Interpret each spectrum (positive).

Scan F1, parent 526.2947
strong (>30%): 62.0605 [C2H8NO+] 67.0546 [C5H7+] 79.0545 [C6H7+] 81.0701 [C6H9+] 91.0543 [C7H7+] 93.0700 [C7H9+] 105.0701 [C8H9+] 385.2741 [C25H37O3+]
medium (5-30%): 131.0860 [C10H11+] 386.2775
Interpretation: Fragments are those of a lysophosphatidylethanolamine. Mass fits LPE 22:6, C27H44NO7P, as [M+H]+. Double-bond position and branching are not determined. Retention 301 s.

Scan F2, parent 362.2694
strong (>30%): 81.0701 [C6H9+] 94.0653 [C6H8N+] 126.1282 [C8H16N+] 362.2695 [C22H36NO3+ precursor]
medium (5-30%): 58.0293 [C2H4NO+] 67.0546 [C5H7+] 70.0655 [C4H8N+] 91.0543 [C7H7+] 93.0701 [C7H9+] 166.1594 [C11H20N+]
Interpretation: The ion is C22H36NO3+. Confidence 0.98. Retention 338 s.

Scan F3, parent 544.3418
strong (>30%): 104.1072 [C5H14NO+] 184.0740 [C5H15NO4P+]
medium (5-30%): 60.0813 [C3H10N+] 86.0966 [C5H12N+] 105.1106 125.0003 [C2H6O4P+] 544.3420 [C28H51NO7P+ precursor]
weak (<5%): 185.0773
Interpretation: Level 3: LPC 20:4 | C28H50NO7P | [M+H]+. Double-bond position and branching are not determined. Retention 302 s.

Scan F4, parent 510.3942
strong (>30%): 104.1072 [C5H14NO+]
medium (5-30%): 86.0966 [C5H12N+] 125.0003 [C2H6O4P+] 184.0741 [C5H15NO4P+] 510.3942 [C26H57NO6P+ precursor]
weak (<5%): 60.0813 [C3H10N+] 105.1106
Interpretation: LPC O-18:0, C26H56NO6P, [M+H]+ (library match). Branching and the place of the chain on the backbone are not determined. Class: ether lysophosphatidylcholine. Retention 330 s.

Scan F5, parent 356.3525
strong (>30%): 57.0704 [C4H9+] 69.0703 [C5H9+] 71.0859 [C5H11+] 81.0701 [C6H9+] 83.0858 [C6H11+] 95.0858 [C7H11+] 97.1015 [C7H13+] 109.1016 [C8H13+] 321.3159 [C22H41O+] 338.3423 [C22H44NO+]
Interpretation: Likely formula C22H45NO2 ([M+H]+, ion C22H46NO2+). Likely class: Fatty Acyls. Confidence 0.93. Retention 339 s.

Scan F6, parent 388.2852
strong (>30%): 79.0545 [C6H7+] 91.0544 [C7H7+] 93.0701 [C7H9+] 94.0653 [C6H8N+] 107.0858 [C8H11+] 388.2853 [C24H38NO3+ precursor]
medium (5-30%): 67.0547 [C5H7+] 81.0702 [C6H9+] 84.0810 [C5H10N+] 105.0703 [C8H9+]
Interpretation: The ion is C24H38NO3+. Confidence 0.99. Retention 340 s.

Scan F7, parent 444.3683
strong (>30%): 85.0286 [C4H5O2+] 444.3691 [C25H50NO5+ precursor]
medium (5-30%): 60.0813 [C3H10N+] 145.0501 [C6H9O4+]
weak (<5%): 86.0320
Interpretation: [M+H]+ of CAR 18:0;O, C25H49NO5 (rule-based lipid annotation). The places of the oxygens and of any double bond are not determined. Retention 313 s.

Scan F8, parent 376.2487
strong (>30%): 110.0604 [C6H8NO+] 149.0238 [C8H5O3+] 376.2488 [C22H34NO4+ precursor]
medium (5-30%): 67.0547 [C5H7+] 81.0702 [C6H9+] 93.0701 [C7H9+] 109.0526 [C6H7NO+•] 180.1389 [C11H18NO+] 228.2689 335.1673
Interpretation: Best ion formula, uncertain: C22H34NO4+. Confidence 0.54. Retention 339 s.

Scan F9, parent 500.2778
strong (>30%): 62.0605 [C2H8NO+] 67.0546 [C5H7+] 91.0544 [C7H7+] 93.0701 [C7H9+] 131.0861 [C10H11+] 359.2585 [C23H35O3+]
medium (5-30%): 79.0545 [C6H7+] 81.0701 [C6H9+] 95.0857 [C7H11+] 119.0860 [C9H11+]
Interpretation: Fragments are those of a lysophosphatidylethanolamine. Mass fits LPE 20:5, C25H42NO7P, as [M+H]+. Retention 293 s.

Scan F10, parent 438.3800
strong (>30%): 57.0704 [C4H9+] 71.0859 [C5H11+] 89.0599 133.0865 239.1493 [C10H23O6+]
medium (5-30%): 85.1014 [C6H13+] 151.0969 [C6H15O4+] 177.1126 240.1530 421.3534 [C23H49O6+]
Interpretation: Likely formula C23H48O6 ([M+NH4]+, ion C23H52NO6+). Likely class: Organooxygen compounds. Confidence 0.99. Retention 330 s.
Ranked candidates for C23H48O6 [M+NH4]+: 2-[2-[2-[2-(2-tridecoxyethoxy)ethoxy]ethoxy]ethoxy]ethanol, CCCCCCCCCCCCCOCCOCCOCCOCCOCCO, p=30%; not listed, p=70%

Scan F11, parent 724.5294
strong (>30%): 67.0547 [C5H7+] 79.0545 [C6H7+] 81.0701 [C6H9+] 91.0544 [C7H7+] 93.0701 [C7H9+] 95.0857 [C7H11+] 119.0860 [C9H11+] 266.2846 [C18H36N+] 361.2743 [C23H37O3+] 364.2617 [C18H39NO4P+]
Interpretation: The ion is C41H75NO7P+. Likely class: Glycerophospholipids. Confidence 1.00. Retention 329 s.

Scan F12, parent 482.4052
strong (>30%): 89.0599 133.0865
medium (5-30%): 57.0704 [C4H9+] 71.0859 [C5H11+] 85.1014 [C6H13+] 104.1073 177.1127 283.1756 [C12H27O7+] 341.3056 465.3792 [C25H53O7+]
Interpretation: Likely formula C25H52O7 ([M+NH4]+, ion C25H56NO7+). Likely class: Organooxygen compounds. Confidence 1.00. Retention 331 s.
Ranked candidates for C25H52O7 [M+NH4]+: CCCCCCCCCCCCCOCCOCCOCCOCCOCCOCCO, p=30%; CC(C)CCCCCCCCCCOCCOCCOCCOCCOCCOCCO, p=11%; not listed, p=59%

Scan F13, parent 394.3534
strong (>30%): 57.0704 [C4H9+] 71.0859 [C5H11+] 89.0599 133.0865 195.1237 [C8H19O5+]
medium (5-30%): 85.1014 [C6H13+] 107.0706 [C4H11O3+] 151.0970 [C6H15O4+] 177.1127 377.3268 [C21H45O5+]
Interpretation: Likely formula C21H44O5 ([M+NH4]+, ion C21H48NO5+). Likely class: Organooxygen compounds. Confidence 0.99. Retention 333 s.
Ranked candidates for C21H44O5 [M+NH4]+: 2-[2-[2-(2-tridecoxyethoxy)ethoxy]ethoxy]ethanol, CCCCCCCCCCCCCOCCOCCOCCOCCO, p=30%; 2-[2-[2-[2-(11-methyldodecoxy)ethoxy]ethoxy]ethoxy]ethanol, CC(C)CCCCCCCCCCOCCOCCOCCOCCO, p=5%; not listed, p=65%

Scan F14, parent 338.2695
strong (>30%): 70.0655 [C4H8N+] 126.1282 [C8H16N+] 166.1594 [C11H20N+] 198.1497 [C11H20NO2+] 238.1805 [C14H24NO2+] 338.2695 [C20H36NO3+ precursor]
medium (5-30%): 58.0293 [C2H4NO+] 67.0547 [C5H7+] 81.0702 [C6H9+] 93.0701 [C7H9+]
Interpretation: The ion is C20H36NO3+. Confidence 0.97. Retention 340 s.

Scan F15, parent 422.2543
strong (>30%): 80.0498 [C5H6N+] 81.0701 [C6H9+] 110.0604 [C6H8NO+] 127.1123 [C8H15O+] 171.1384 [C10H19O2+] 172.1416 180.1389 [C11H18NO+] 376.2490 [C22H34NO4+] 422.2545 [C23H36NO6+ precursor]
medium (5-30%): 79.0545 [C6H7+]
Interpretation: The ion is C23H36NO6+. Confidence 0.93. Retention 338 s.

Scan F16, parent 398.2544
strong (>30%): 80.0498 [C5H6N+] 110.0604 [C6H8NO+] 180.1388 [C11H18NO+] 234.1492 [C14H20NO2+] 352.2487 [C20H34NO4+] 398.2544 [C21H36NO6+ precursor]
medium (5-30%): 94.0653 [C6H8N+] 162.1281 [C11H16N+] 334.2382 [C20H32NO3+] 380.2439 [C21H34NO5+]
Interpretation: The ion is C21H36NO6+. Confidence 0.97. Retention 340 s.

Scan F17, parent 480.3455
strong (>30%): 104.1072 [C5H14NO+]
medium (5-30%): 60.0813 [C3H10N+] 86.0966 [C5H12N+] 125.0003 [C2H6O4P+] 181.0266 [C5H10O5P+] 184.0740 [C5H15NO4P+] 240.0998 [C8H19NO5P+] 339.2898 [C21H39O3+] 480.3454 [C24H51NO6P+ precursor]
Interpretation: The ion is C24H51NO6P+. Likely class: Glycerophospholipids. Confidence 1.00. Retention 314 s.

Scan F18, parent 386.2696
strong (>30%): 79.0545 [C6H7+] 84.0810 [C5H10N+] 91.0544 [C7H7+] 93.0701 [C7H9+] 94.0653 [C6H8N+] 105.0702 [C8H9+] 386.2696 [C24H36NO3+ precursor]
medium (5-30%): 67.0546 [C5H7+] 119.0860 [C9H11+] 131.0862 [C10H11+]
Interpretation: The ion is C24H36NO3+. Confidence 0.98. Retention 336 s.

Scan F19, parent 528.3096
strong (>30%): 62.0605 [C2H8NO+] 67.0546 [C5H7+] 79.0545 [C6H7+] 81.0702 [C6H9+] 91.0544 [C7H7+] 93.0701 [C7H9+] 104.1072 [C5H14NO+] 387.2898 [C25H39O3+]
medium (5-30%): 95.0857 [C7H11+] 388.2936
Interpretation: The ion is C27H47NO7P+. Likely class: Glycerophospholipids. Confidence 1.00. Retention 305 s.

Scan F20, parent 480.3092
strong (>30%): 104.1072 [C5H14NO+] 339.2898 [C21H39O3+]
medium (5-30%): 62.0605 [C2H8NO+] 86.0966 [C5H12N+] 125.0003 [C2H6O4P+] 184.0740 [C5H15NO4P+] 340.2931
weak (<5%): 69.0702 [C5H9+] 83.0857 [C6H11+] 308.2951 [C20H38NO+]
Interpretation: The ion is C23H47NO7P+. Likely class: Glycerophospholipids. Confidence 1.00. Retention 310 s.

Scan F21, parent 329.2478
strong (>30%): 81.0701 [C6H9+] 93.0701 [C7H9+] 95.0857 [C7H11+] 107.0859 [C8H11+] 109.1016 [C8H13+] 119.0860 [C9H11+] 121.1016 [C9H13+] 131.0862 [C10H11+] 329.2481 [C22H33O2+ precursor]
medium (5-30%): 133.1018 [C10H13+]
Interpretation: The ion is C22H33O2+. Likely class: Fatty Acyls. Confidence 1.00. Retention 336 s.

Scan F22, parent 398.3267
strong (>30%): 85.0286 [C4H5O2+] 398.3270 [C23H44NO4+ precursor]
medium (5-30%): 60.0813 [C3H10N+] 296.2951 [C19H38NO+]
weak (<5%): 86.0319
Interpretation: Level 3: CAR 16:1 | C23H43NO4 | [M+H]+. Retention 305 s.

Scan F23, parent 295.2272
strong (>30%): 67.0546 [C5H7+] 69.0703 [C5H9+] 71.0859 [C5H11+] 81.0701 [C6H9+] 93.0701 [C7H9+] 107.0858 [C8H11+] 135.1174 [C10H15+] 151.1121 [C10H15O+] 179.1436 [C12H19O+] 277.2167 [C18H29O2+]
Interpretation: Likely formula C18H30O3 ([M+H]+, ion C18H31O3+). Confidence 0.92. Retention 315 s.

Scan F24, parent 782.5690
strong (>30%): 146.9822 [C2H5NaO4P+] 184.0739
medium (5-30%): 86.0966 [C5H12N+] 125.0003
Interpretation: The ion is C42H82NNaO8P+. Likely class: Glycerophospholipids. Confidence 0.95. Retention 336 s.

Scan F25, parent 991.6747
strong (>30%): 104.1071 [C5H14NO+] 184.0738 [C5H15NO4P+]
medium (5-30%): 60.0812 [C3H10N+] 86.0965 [C5H12N+] 125.0002 [C2H6O4P+] 478.3293 [C24H49NO6P+] 496.3401 [C24H51NO7P+] 497.3434
weak (<5%): 105.1105 185.0772
Interpretation: The ion is C48H101N2O14P2+. Likely class: Glycerophospholipids. Confidence 0.98. Retention 307 s.

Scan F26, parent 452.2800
strong (>30%): 104.1073 [C5H14NO+] 311.2586 [C19H35O3+]
medium (5-30%): 62.0605 [C2H8NO+] 81.0702 [C6H9+] 86.0966 [C5H12N+] 95.0857 [C7H11+] 155.0108 [C3H8O5P+] 184.0740 [C5H15NO4P+] 280.2639 [C18H34NO+] 312.2619
Interpretation: The ion is C21H43NO7P+. Likely class: Glycerophospholipids. Confidence 1.00. Retention 295 s.

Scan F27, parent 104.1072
strong (>30%): 104.1072 [C5H14NO+ precursor]
medium (5-30%): 58.0656 [C3H8N+] 60.0813 [C3H10N+] 64.0162 87.0442
weak (<5%): 60.0449 [C2H6NO+] 61.0401 62.0491 69.0339 86.0602
Interpretation: The ion is C5H14NO+. Likely class: Organonitrogen compounds. Possibly formed in the source. Confidence 1.00. Retention 310 s.

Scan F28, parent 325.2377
strong (>30%): 165.1278 [C11H17O+] 289.2166 [C19H29O2+] 307.2272 [C19H31O3+]
medium (5-30%): 71.0859 81.0701 [C6H9+] 95.0857 [C7H11+] 99.0806 [C6H11O+] 181.1591 [C12H21O+] 261.2216 [C18H29O+] 308.2306
Interpretation: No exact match. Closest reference: FA 18:2;O ([M+H]+ 297.2424), shifted by +27.9949 (+CO). Ion C19H33O4+, neutral C19H32O4. The link is tentative. Retention 306 s.

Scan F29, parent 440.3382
strong (>30%): 85.0286 [C4H5O2+] 440.3377 [C25H46NO5+ precursor]
medium (5-30%): 60.0813 [C3H10N+] 67.0546 [C5H7+] 81.0701 [C6H9+] 95.0857 [C7H11+] 144.1026 [C7H14NO2+] 145.0502 [C6H9O4+]
weak (<5%): 86.0319 109.1016 [C8H13+]
Interpretation: Lipid: CAR 18:2;O (C25H45NO5, [M+H]+). The places of the oxygens and of any double bond are not determined. Retention 294 s.

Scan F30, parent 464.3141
strong (>30%): 292.3003 [C20H38N+] 310.3109 [C20H40NO+]
medium (5-30%): 81.0701 [C6H9+] 84.0810 [C5H10N+] 95.0857 [C7H11+] 155.0108 [C3H8O5P+] 293.3036 311.3142 446.3036 [C23H45NO5P+] 464.3141 [C23H47NO6P+ precursor]
Interpretation: Likely formula C23H46NO6P ([M+H]+, ion C23H47NO6P+). Likely class: Glycerophospholipids. Confidence 0.97. Retention 314 s.
Ranked candidates for C23H46NO6P [M+H]+: CCCCCC=CCC=CCCCCCCCCNCCOP(=O)(O)OCC(O)CO (in silico), p=13%; not listed, p=87%

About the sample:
Organism or sample type: Mus musculus
MS platform: Q Exactive
Study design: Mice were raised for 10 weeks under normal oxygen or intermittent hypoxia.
Material: aorta
Study: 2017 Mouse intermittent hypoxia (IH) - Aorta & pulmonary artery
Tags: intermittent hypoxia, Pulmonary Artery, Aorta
